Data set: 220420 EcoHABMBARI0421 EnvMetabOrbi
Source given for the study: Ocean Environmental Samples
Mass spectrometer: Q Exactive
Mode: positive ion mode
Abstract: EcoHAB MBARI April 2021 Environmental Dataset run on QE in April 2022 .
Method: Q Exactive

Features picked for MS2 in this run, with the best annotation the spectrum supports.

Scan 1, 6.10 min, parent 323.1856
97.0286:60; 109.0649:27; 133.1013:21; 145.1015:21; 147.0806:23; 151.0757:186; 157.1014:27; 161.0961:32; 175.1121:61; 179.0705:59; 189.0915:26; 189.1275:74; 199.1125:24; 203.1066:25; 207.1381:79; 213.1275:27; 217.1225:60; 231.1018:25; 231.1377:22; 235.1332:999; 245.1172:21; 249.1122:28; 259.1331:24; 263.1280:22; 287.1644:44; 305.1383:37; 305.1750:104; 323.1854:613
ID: Ion formula C18H27O5+; adduct and structure open.
Assigned peaks: 97.0286 C5H5O2+; 151.0757 C9H11O2+; 175.1121 C12H15O+; 179.0705 C10H11O3+; 189.1275 C13H17O+; 207.1381 C13H19O2+; 217.1225 C14H17O2+; 235.1332 C14H19O3+ (loss of C4H8O2); 287.1644 C18H23O3+ (loss of 2 H2O); 305.1750 C18H25O4+ (loss of H2O); 323.1854 C18H27O5+ (precursor)

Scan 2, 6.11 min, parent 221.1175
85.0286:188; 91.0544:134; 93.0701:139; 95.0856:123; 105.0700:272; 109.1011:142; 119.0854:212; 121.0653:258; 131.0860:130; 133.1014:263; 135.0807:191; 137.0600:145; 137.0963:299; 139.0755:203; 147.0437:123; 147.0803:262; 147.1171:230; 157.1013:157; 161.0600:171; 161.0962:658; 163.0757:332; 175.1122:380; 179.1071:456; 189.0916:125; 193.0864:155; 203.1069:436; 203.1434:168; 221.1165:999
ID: Ion formula C13H17O3+; adduct and structure open.
Assigned peaks: 85.0286 C4H5O2+; 91.0544 C7H7+; 93.0701 C7H9+; 95.0856 C7H11+; 105.0700 C8H9+; 109.1011 C8H13+; 119.0854 C9H11+; 121.0653 C8H9O+; 131.0860 C10H11+ (loss of C3H6O3); 133.1014 C10H13+ (loss of C3H4O3); 135.0807 C9H11O+ (loss of C4H6O2); 137.0600 C8H9O2+ (loss of C5H8O); 137.0963 C9H13O+ (loss of C4H4O2); 139.0755 C8H11O2+ (loss of C5H6O); 147.0437 C9H7O2+ (loss of C4H10O); 147.0803 C10H11O+ (loss of C3H6O2); 147.1171 C11H15+ (loss of C2H2O3); 157.1013 C12H13+ (loss of CH2O2 + H2O); 161.0600 C10H9O2+ (loss of C3H8O); 161.0962 C11H13O+ (loss of C2H4O2); 163.0757 C10H11O2+ (loss of C3H6O); 175.1122 C12H15O+ (loss of CH2O2); 179.1071 C11H15O2+ (loss of C2H2O); 189.0916 C12H13O2+ (loss of CH4O); 193.0864 C11H13O3+ (loss of C2H4); 203.1069 C13H15O2+ (loss of H2O); 221.1165 C13H17O3+ (precursor)

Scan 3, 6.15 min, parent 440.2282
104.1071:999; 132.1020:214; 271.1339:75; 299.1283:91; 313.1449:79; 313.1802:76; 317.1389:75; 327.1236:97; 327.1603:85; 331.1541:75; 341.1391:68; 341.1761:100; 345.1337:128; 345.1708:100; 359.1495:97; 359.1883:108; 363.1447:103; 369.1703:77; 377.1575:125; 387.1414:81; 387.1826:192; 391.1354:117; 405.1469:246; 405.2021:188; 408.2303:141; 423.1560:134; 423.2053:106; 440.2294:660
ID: Ion formula C22H34NO8+; adduct and structure open.
Assigned peaks: 313.1449 C19H21O4+; 313.1802 C20H25O3+; 327.1236 C19H19O5+; 327.1603 C20H23O4+; 331.1541 C19H23O5+; 341.1391 C20H21O5+ (loss of C2H13NO3); 341.1761 C21H25O4+ (loss of CH9NO4); 345.1337 C19H21O6+ (loss of C3H13NO2); 345.1708 C20H25O5+ (loss of C2H9NO3); 359.1495 C20H23O6+ (loss of C2H11NO2); 363.1447 C19H23O7+ (loss of C3H11NO); 369.1703 C22H25O5+ (loss of H9NO3); 440.2294 C22H34NO8+ (precursor)

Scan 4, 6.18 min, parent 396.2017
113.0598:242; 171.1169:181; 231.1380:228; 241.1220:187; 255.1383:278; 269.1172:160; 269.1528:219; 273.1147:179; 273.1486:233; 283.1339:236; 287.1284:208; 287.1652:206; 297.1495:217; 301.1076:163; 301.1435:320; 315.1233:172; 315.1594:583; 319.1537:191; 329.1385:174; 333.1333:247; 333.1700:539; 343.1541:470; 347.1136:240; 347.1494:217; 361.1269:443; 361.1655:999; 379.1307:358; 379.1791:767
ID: Likely formula C20H26O7 ([M+NH4]+, ion C20H30NO7+).
Assigned peaks: 113.0598 C6H9O2+; 171.1169 C13H15+; 231.1380 C15H19O2+; 255.1383 C17H19O2+; 269.1172 C17H17O3+; 273.1486 C17H21O3+; 283.1339 C18H19O3+; 287.1284 C17H19O4+; 287.1652 C18H23O3+; 297.1495 C19H21O3+ (loss of CH9NO4); 301.1076 C17H17O5+ (loss of C3H13NO2); 301.1435 C18H21O4+ (loss of C2H9NO3); 315.1233 C18H19O5+ (loss of C2H11NO2); 315.1594 C19H23O4+ (loss of CH7NO3); 319.1537 C18H23O5+ (loss of C2H7NO2); 329.1385 C19H21O5+ (loss of CH9NO2); 333.1333 C18H21O6+ (loss of C2H9NO); 333.1700 C19H25O5+ (loss of CH5NO2); 343.1541 C20H23O5+ (loss of 2 H2O + NH3); 347.1494 C19H23O6+ (loss of CH7NO); 361.1655 C20H25O6+ (loss of H2O + NH3)

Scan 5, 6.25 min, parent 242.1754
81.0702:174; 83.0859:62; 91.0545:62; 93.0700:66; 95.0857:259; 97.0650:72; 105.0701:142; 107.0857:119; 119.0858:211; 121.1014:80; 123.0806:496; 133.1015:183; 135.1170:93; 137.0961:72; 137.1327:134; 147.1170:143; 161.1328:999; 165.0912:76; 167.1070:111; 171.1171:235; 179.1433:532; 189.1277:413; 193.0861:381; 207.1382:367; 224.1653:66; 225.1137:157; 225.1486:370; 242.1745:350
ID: Ion formula C13H24NO3+; adduct and structure open.
Assigned peaks: 81.0702 C6H9+; 83.0859 C6H11+; 91.0545 C7H7+; 93.0700 C7H9+; 95.0857 C7H11+; 97.0650 C6H9O+; 105.0701 C8H9+; 107.0857 C8H11+; 119.0858 C9H11+; 121.1014 C9H13+; 123.0806 C8H11O+; 133.1015 C10H13+; 135.1170 C10H15+; 137.0961 C9H13O+; 137.1327 C10H17+; 147.1170 C11H15+ (loss of C2H9NO3); 161.1328 C12H17+ (loss of CH7NO3); 165.0912 C10H13O2+ (loss of C3H11NO); 167.1070 C10H15O2+ (loss of C3H9NO); 171.1171 C13H15+ (loss of H9NO3); 179.1433 C12H19O+ (loss of CH5NO2); 189.1277 C13H17O+ (loss of 2 H2O + NH3); 207.1382 C13H19O2+ (loss of H2O + NH3); 224.1653 C13H22NO2+ (loss of H2O); 225.1486 C13H21O3+ (loss of NH3); 242.1745 C13H24NO3+ (precursor)
